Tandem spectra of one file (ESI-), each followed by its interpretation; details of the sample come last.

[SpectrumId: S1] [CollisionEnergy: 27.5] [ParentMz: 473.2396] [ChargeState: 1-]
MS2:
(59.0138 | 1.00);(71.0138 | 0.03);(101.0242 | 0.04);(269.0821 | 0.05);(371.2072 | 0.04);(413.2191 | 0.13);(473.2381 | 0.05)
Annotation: Ion formula probably C23H37O10-. Confidence 0.51.
Assigned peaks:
  59.0138: C2H3O2-
  413.2191: C21H33O8- (loss of C2H4O2)
  473.2381: C23H37O10- precursor

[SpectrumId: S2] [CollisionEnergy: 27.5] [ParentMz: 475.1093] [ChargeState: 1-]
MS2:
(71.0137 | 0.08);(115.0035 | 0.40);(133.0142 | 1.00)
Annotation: Ion formula probably C19H23O14-. Confidence 0.66.
Assigned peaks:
  71.0137: C3H3O2-
  115.0035: C4H3O4-
  133.0142: C4H5O5-

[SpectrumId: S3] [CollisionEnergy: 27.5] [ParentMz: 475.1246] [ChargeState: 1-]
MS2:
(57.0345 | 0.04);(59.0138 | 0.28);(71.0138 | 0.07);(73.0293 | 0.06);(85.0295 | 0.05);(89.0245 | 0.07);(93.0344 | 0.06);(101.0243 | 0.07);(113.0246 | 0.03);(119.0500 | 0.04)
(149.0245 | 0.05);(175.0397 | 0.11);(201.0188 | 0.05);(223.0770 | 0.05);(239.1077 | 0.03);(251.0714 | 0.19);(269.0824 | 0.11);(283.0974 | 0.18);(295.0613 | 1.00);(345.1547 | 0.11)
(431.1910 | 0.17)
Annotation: C23H23O11-; most likely C23H24O11 as [M-H]-. No structure assigned. Confidence 0.96.
Assigned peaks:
  57.0345: C3H5O-
  59.0138: C2H3O2-
  71.0138: C3H3O2-
  73.0293: C3H5O2-
  85.0295: C4H5O2-
  89.0245: C3H5O3-
  93.0344: C6H5O-
  101.0243: C4H5O3-
  149.0245: C8H5O3-
  175.0397: C10H7O3-
  223.0770: C15H11O2-
  251.0714: C16H11O3-
  269.0824: C16H13O4-
  283.0974: C17H15O4- (loss of C6H8O7)
  295.0613: C17H11O5- (loss of C6H12O6)

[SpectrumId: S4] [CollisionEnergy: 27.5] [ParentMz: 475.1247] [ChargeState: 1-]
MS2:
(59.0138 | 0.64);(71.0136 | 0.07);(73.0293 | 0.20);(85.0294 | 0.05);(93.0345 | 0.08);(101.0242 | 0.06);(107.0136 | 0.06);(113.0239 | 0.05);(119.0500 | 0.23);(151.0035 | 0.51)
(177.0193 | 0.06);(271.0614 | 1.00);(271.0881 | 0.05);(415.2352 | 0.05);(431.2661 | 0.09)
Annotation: C23H23O11-; most likely C23H24O11 as [M-H]-. No structure assigned. Likely class: Flavonoids. Confidence 0.96.
Assigned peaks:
  59.0138: C2H3O2-
  71.0136: C3H3O2-
  73.0293: C3H5O2-
  85.0294: C4H5O2-
  93.0345: C6H5O-
  101.0242: C4H5O3-
  113.0239: C5H5O3-
  119.0500: C8H7O-
  177.0193: C9H5O4-
  271.0614: C15H11O5-

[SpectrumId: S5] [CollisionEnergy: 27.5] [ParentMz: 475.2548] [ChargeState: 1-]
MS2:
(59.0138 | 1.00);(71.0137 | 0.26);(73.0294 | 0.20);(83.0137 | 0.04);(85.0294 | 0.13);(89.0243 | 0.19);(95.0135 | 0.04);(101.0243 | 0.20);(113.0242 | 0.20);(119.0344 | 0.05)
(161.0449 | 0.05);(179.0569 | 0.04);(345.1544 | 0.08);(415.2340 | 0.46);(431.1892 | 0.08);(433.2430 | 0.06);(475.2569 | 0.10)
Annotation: Ion formula C23H39O10-; adduct and structure open. Confidence 0.99.
Assigned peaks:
  59.0138: C2H3O2-
  71.0137: C3H3O2-
  73.0294: C3H5O2-
  85.0294: C4H5O2-
  89.0243: C3H5O3-
  95.0135: C5H3O2-
  101.0243: C4H5O3-
  113.0242: C5H5O3-
  119.0344: C4H7O4-
  161.0449: C6H9O5-
  415.2340: C21H35O8- (loss of C2H4O2)
  475.2569: C23H39O10- precursor

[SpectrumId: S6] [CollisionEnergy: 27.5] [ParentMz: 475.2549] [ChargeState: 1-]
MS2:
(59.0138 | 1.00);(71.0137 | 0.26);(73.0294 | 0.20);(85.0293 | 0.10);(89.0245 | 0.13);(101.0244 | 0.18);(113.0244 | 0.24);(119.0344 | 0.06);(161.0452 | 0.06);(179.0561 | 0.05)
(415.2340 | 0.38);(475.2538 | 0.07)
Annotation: Ion formula C23H39O10-; adduct and structure open. Confidence 0.99.
Assigned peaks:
  59.0138: C2H3O2-
  71.0137: C3H3O2-
  73.0294: C3H5O2-
  85.0293: C4H5O2-
  89.0245: C3H5O3-
  101.0244: C4H5O3-
  113.0244: C5H5O3-
  119.0344: C4H7O4-
  161.0452: C6H9O5-
  179.0561: C6H11O6-
  415.2340: C21H35O8- (loss of C2H4O2)
  475.2538: C23H39O10- precursor

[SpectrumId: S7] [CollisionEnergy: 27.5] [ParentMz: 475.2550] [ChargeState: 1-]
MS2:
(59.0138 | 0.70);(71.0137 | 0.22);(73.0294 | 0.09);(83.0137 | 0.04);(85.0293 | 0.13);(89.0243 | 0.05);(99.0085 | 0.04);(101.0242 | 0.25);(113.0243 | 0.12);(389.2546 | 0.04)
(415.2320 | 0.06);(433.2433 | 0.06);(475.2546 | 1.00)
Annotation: Ion formula C23H39O10-; adduct and structure open. Confidence 0.99.
Assigned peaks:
  59.0138: C2H3O2-
  71.0137: C3H3O2-
  73.0294: C3H5O2-
  83.0137: C4H3O2-
  85.0293: C4H5O2-
  89.0243: C3H5O3-
  99.0085: C4H3O3-
  101.0242: C4H5O3-
  113.0243: C5H5O3-
  389.2546: C20H37O7- (loss of C3H2O3)
  475.2546: C23H39O10- precursor

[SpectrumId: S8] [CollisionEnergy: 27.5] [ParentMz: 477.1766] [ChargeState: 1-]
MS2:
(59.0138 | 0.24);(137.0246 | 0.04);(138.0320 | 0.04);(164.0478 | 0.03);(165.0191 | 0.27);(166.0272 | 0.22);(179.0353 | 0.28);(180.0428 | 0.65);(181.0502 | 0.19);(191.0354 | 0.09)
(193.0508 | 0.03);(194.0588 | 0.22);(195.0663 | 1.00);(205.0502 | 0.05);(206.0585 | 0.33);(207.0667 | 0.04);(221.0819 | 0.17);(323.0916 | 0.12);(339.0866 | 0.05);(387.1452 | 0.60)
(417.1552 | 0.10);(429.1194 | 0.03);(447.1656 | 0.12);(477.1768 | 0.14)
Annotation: C24H29O10-; most likely C24H30O10 as [M-H]-. No structure assigned. Confidence 0.99.
Assigned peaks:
  59.0138: C2H3O2-
  165.0191: C8H5O4-
  166.0272: C8H6O4-•
  179.0353: C9H7O4-
  180.0428: C9H8O4-•
  181.0502: C9H9O4-
  191.0354: C10H7O4-
  194.0588: C10H10O4-•
  195.0663: C10H11O4-
  205.0502: C11H9O4-
  206.0585: C11H10O4-•
  221.0819: C12H13O4-
  387.1452: C21H23O7- (loss of C3H6O3)
  417.1552: C22H25O8- (loss of C2H4O2)
  447.1656: C23H27O9- (loss of CH2O)
  477.1768: C24H29O10- precursor

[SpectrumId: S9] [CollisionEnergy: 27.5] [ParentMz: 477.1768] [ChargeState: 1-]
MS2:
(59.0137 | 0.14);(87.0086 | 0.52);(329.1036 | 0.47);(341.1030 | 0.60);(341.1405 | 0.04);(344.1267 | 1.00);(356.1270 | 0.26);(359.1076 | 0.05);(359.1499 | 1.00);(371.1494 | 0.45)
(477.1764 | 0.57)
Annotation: Formula only (level 4): C24H30O10, [M-H]-.
Assigned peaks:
  59.0137: C2H3O2-
  87.0086: C3H3O3-
  329.1036: C18H17O6- (loss of C6H12O4)
  341.1030: C19H17O6- (loss of C5H12O4)
  341.1405: C20H21O5- (loss of C4H8O5)
  344.1267: C19H20O6-•
  356.1270: C20H20O6-•
  359.1499: C20H23O6- (loss of C4H6O4)
  371.1494: C21H23O6- (loss of C3H6O4)
  477.1764: C24H29O10- precursor

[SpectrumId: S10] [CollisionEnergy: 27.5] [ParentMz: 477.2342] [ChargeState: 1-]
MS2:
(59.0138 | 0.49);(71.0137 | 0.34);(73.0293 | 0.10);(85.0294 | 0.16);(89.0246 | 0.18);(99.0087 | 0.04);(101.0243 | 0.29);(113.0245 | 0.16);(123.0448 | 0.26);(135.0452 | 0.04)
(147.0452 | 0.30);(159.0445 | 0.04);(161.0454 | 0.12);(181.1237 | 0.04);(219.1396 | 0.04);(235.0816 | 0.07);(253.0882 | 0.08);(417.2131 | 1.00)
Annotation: Ion formula C22H37O11-; adduct and structure open. Confidence 1.00.
Assigned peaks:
  59.0138: C2H3O2-
  71.0137: C3H3O2-
  73.0293: C3H5O2-
  85.0294: C4H5O2-
  89.0246: C3H5O3-
  101.0243: C4H5O3-
  113.0245: C5H5O3-
  123.0448: C7H7O2-
  135.0452: C8H7O2-
  147.0452: C9H7O2-
  161.0454: C6H9O5-
  253.0882: C16H13O3-
  417.2131: C20H33O9- (loss of C2H4O2)

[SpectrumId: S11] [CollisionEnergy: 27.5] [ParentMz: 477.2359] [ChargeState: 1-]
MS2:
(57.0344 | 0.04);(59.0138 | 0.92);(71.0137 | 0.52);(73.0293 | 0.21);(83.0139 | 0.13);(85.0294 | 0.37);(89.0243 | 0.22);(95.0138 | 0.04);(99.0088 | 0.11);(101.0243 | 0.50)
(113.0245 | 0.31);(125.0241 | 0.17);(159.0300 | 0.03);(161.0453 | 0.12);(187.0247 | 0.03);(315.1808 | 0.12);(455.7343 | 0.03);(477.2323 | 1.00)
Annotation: C22H37O11-; most likely C22H38O11 as [M-H]-. No structure assigned. Likely class: Prenol lipids. Confidence 0.95.
Assigned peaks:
  57.0344: C3H5O-
  59.0138: C2H3O2-
  71.0137: C3H3O2-
  73.0293: C3H5O2-
  83.0139: C4H3O2-
  85.0294: C4H5O2-
  89.0243: C3H5O3-
  99.0088: C4H3O3-
  101.0243: C4H5O3-
  113.0245: C5H5O3-
  125.0241: C6H5O3-
  161.0453: C6H9O5-
  315.1808: C16H27O6- (loss of C6H10O5)
  477.2323: C22H37O11- precursor

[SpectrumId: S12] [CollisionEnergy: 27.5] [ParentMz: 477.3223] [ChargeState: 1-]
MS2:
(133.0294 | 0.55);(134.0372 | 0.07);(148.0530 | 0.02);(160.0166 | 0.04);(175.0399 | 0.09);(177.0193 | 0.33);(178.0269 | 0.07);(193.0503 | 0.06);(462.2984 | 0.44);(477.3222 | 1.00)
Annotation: C28H45O6-; most likely C28H46O6 as [M-H]-. No structure assigned. Confidence 0.98.
Assigned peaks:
  133.0294: C8H5O2-
  134.0372: C8H6O2-•
  175.0399: C10H7O3-
  177.0193: C9H5O4-
  178.0269: C9H6O4-•
  193.0503: C10H9O4-
  462.2984: C27H42O6-•
  477.3222: C28H45O6- precursor

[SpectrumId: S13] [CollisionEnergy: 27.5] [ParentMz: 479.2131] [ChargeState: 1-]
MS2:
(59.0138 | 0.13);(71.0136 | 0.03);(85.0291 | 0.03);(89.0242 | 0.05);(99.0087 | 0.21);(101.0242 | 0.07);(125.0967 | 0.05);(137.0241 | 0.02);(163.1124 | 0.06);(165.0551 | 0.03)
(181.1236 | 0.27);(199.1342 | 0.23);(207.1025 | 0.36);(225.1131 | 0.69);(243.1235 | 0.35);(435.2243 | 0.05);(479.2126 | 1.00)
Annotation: C21H35O12-; most likely C21H36O12 as [M-H]-. No structure assigned. Confidence 0.99.
Assigned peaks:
  59.0138: C2H3O2-
  71.0136: C3H3O2-
  85.0291: C4H5O2-
  89.0242: C3H5O3-
  99.0087: C4H3O3-
  101.0242: C4H5O3-
  125.0967: C8H13O-
  163.1124: C11H15O-
  165.0551: C9H9O3-
  181.1236: C11H17O2-
  199.1342: C11H19O3-
  207.1025: C12H15O3-
  225.1131: C12H17O4-
  243.1235: C12H19O5-
  435.2243: C20H35O10- (loss of CO2)
  479.2126: C21H35O12- precursor

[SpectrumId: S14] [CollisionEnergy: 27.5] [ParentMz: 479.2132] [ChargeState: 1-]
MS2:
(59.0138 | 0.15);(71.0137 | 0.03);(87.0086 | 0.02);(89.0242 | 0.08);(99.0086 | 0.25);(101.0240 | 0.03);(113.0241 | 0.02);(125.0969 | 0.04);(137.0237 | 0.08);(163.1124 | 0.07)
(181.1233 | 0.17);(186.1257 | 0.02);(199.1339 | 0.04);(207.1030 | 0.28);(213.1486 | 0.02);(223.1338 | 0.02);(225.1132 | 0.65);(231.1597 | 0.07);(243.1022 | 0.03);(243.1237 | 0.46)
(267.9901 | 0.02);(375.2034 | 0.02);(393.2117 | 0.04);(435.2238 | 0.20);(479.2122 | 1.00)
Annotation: C21H35O12-; most likely C21H36O12 as [M-H]-. No structure assigned. Confidence 0.96.
Assigned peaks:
  59.0138: C2H3O2-
  71.0137: C3H3O2-
  89.0242: C3H5O3-
  99.0086: C4H3O3-
  101.0240: C4H5O3-
  125.0969: C8H13O-
  137.0237: C7H5O3-
  163.1124: C11H15O-
  181.1233: C11H17O2-
  199.1339: C11H19O3-
  207.1030: C12H15O3-
  225.1132: C12H17O4-
  231.1597: C12H23O4-
  243.1237: C12H19O5-
  435.2238: C20H35O10- (loss of CO2)
  479.2122: C21H35O12- precursor

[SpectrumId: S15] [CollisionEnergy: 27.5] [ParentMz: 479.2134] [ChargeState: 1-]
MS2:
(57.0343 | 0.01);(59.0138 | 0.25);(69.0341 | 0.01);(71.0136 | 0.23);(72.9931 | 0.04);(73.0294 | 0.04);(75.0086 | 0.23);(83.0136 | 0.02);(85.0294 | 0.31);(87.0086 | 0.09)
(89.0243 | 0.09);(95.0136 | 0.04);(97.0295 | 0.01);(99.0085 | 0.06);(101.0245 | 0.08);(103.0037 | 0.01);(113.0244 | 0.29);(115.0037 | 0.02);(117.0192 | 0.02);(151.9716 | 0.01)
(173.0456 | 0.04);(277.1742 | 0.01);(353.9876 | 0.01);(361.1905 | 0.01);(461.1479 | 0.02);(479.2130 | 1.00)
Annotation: Ion formula C21H35O12-; adduct and structure open. Confidence 0.99.
Assigned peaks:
  59.0138: C2H3O2-
  71.0136: C3H3O2-
  72.9931: C2HO3-
  73.0294: C3H5O2-
  75.0086: C2H3O3-
  83.0136: C4H3O2-
  85.0294: C4H5O2-
  87.0086: C3H3O3-
  89.0243: C3H5O3-
  95.0136: C5H3O2-
  97.0295: C5H5O2-
  99.0085: C4H3O3-
  101.0245: C4H5O3-
  113.0244: C5H5O3-
  115.0037: C4H3O4-
  117.0192: C4H5O4-
  173.0456: C7H9O5-
  479.2130: C21H35O12- precursor

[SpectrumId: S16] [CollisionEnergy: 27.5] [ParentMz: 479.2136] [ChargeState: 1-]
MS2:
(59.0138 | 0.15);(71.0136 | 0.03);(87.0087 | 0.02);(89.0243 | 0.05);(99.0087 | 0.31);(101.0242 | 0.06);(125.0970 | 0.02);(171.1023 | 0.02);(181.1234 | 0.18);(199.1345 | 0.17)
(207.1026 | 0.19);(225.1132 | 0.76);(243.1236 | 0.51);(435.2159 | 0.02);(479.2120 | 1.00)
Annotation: Ion formula C21H35O12-; adduct and structure open. Confidence 1.00.
Assigned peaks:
  59.0138: C2H3O2-
  71.0136: C3H3O2-
  89.0243: C3H5O3-
  99.0087: C4H3O3-
  101.0242: C4H5O3-
  181.1234: C11H17O2-
  199.1345: C11H19O3-
  207.1026: C12H15O3-
  225.1132: C12H17O4-
  243.1236: C12H19O5-
  479.2120: C21H35O12- precursor

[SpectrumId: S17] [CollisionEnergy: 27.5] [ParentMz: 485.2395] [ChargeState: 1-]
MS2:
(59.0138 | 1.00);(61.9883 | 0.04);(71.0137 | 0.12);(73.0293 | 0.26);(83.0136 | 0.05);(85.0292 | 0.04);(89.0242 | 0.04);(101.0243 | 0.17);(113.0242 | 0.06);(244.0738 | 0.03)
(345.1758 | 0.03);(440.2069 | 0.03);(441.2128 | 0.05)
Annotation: Ion formula probably C24H37O10-. Likely class: Prenol lipids. Confidence 0.57.
Assigned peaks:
  59.0138: C2H3O2-
  71.0137: C3H3O2-
  73.0293: C3H5O2-
  83.0136: C4H3O2-
  101.0243: C4H5O3-
  113.0242: C5H5O3-
  441.2128: C22H33O9- (loss of C2H4O)

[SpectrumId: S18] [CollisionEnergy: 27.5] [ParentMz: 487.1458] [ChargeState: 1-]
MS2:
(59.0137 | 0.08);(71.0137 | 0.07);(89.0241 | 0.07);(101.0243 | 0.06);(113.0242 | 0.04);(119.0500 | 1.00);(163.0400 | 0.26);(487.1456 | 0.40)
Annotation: Ion formula C21H27O13-; adduct and structure open. Likely class: Organooxygen compounds. Confidence 1.00.
Assigned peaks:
  59.0137: C2H3O2-
  71.0137: C3H3O2-
  89.0241: C3H5O3-
  101.0243: C4H5O3-
  113.0242: C5H5O3-
  119.0500: C8H7O-
  163.0400: C9H7O3-
  487.1456: C21H27O13- precursor

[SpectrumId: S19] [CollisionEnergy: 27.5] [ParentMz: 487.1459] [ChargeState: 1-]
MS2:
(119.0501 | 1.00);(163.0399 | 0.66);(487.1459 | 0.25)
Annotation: C21H27O13-; most likely C21H28O13 as [M-H]-. No structure assigned. Confidence 1.00.
Assigned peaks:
  119.0501: C8H7O-
  163.0399: C9H7O3-
  487.1459: C21H27O13- precursor

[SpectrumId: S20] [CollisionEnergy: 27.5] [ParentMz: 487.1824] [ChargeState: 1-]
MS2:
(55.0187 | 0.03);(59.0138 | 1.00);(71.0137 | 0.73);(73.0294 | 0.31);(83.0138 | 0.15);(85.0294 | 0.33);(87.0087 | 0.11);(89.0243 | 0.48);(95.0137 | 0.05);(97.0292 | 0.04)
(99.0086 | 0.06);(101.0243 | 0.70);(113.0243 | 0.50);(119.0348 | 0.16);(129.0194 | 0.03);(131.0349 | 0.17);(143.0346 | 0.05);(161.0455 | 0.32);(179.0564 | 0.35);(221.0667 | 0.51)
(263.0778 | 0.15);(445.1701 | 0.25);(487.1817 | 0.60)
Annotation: Ion formula C22H31O12-; adduct and structure open. Confidence 1.00.
Assigned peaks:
  59.0138: C2H3O2-
  71.0137: C3H3O2-
  73.0294: C3H5O2-
  83.0138: C4H3O2-
  85.0294: C4H5O2-
  87.0087: C3H3O3-
  89.0243: C3H5O3-
  95.0137: C5H3O2-
  97.0292: C5H5O2-
  99.0086: C4H3O3-
  101.0243: C4H5O3-
  113.0243: C5H5O3-
  119.0348: C4H7O4-
  131.0349: C5H7O4-
  143.0346: C6H7O4-
  161.0455: C6H9O5-
  179.0564: C6H11O6-
  221.0667: C8H13O7-
  263.0778: C10H15O8-
  487.1817: C22H31O12- precursor

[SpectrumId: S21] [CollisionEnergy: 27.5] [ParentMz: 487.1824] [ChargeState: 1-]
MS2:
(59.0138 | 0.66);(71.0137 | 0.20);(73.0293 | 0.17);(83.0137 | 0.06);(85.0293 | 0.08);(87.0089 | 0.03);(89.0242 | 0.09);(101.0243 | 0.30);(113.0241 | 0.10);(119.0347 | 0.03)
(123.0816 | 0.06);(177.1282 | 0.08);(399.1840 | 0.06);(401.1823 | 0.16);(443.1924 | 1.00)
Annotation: Ion formula C22H31O12-; adduct and structure open. Confidence 1.00.
Assigned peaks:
  59.0138: C2H3O2-
  71.0137: C3H3O2-
  73.0293: C3H5O2-
  83.0137: C4H3O2-
  85.0293: C4H5O2-
  89.0242: C3H5O3-
  101.0243: C4H5O3-
  113.0241: C5H5O3-
  123.0816: C8H11O-
  177.1282: C12H17O-
  401.1823: C19H29O9- (loss of C3H2O3)
  443.1924: C21H31O10- (loss of CO2)

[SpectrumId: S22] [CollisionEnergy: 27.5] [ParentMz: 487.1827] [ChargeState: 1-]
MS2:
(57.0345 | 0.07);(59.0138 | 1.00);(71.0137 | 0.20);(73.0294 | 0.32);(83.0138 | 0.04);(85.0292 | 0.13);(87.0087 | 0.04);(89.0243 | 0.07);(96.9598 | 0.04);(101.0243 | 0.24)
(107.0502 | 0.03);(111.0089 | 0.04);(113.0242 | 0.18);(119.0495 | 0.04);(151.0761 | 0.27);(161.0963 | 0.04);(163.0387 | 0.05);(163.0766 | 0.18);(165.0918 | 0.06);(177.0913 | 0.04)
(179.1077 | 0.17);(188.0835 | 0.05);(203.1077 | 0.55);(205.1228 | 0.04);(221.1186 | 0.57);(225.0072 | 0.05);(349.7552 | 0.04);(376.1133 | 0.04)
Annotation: Ion formula C22H31O12-; adduct and structure open. Confidence 1.00.
Assigned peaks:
  57.0345: C3H5O-
  59.0138: C2H3O2-
  71.0137: C3H3O2-
  73.0294: C3H5O2-
  85.0292: C4H5O2-
  87.0087: C3H3O3-
  89.0243: C3H5O3-
  101.0243: C4H5O3-
  111.0089: C5H3O3-
  113.0242: C5H5O3-
  151.0761: C9H11O2-
  163.0766: C10H11O2-
  165.0918: C10H13O2-
  179.1077: C11H15O2-
  203.1077: C13H15O2-
  205.1228: C13H17O2-
  221.1186: C13H17O3-

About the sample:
Study organism: Selaginella moellendorffii
Instrument: Q Exactive
Title: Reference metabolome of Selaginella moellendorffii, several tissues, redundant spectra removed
